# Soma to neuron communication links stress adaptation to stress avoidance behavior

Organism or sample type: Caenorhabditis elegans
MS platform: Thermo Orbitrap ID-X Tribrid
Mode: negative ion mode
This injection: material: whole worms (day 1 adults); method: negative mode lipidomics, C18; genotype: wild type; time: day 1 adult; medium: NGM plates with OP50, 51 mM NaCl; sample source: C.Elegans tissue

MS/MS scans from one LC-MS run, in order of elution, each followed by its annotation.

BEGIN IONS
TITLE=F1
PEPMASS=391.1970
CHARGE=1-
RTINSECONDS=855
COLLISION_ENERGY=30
59.0139 100 C2H3O2-
87.0089 38 C3H3O3-
136.1306 25
377.2905 24
END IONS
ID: The ion is C18H31O9-. (p = 0.92)

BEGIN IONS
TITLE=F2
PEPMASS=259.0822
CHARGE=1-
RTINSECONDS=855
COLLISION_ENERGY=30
59.0140 72 C2H3O2-
87.0086 100 C3H3O3-
99.0453 18 C5H7O2-
111.0821 21 C7H11O-
112.9730 17
143.0719 16 C7H11O3-
146.9084 19
211.0934 17
229.1103 16
259.0845 36 precursor
END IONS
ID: The ion is C11H15O7-. (p = 0.99)

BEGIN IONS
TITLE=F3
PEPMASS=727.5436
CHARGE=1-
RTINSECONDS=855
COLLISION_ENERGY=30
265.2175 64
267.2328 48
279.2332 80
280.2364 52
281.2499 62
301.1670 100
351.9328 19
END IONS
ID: No annotation.
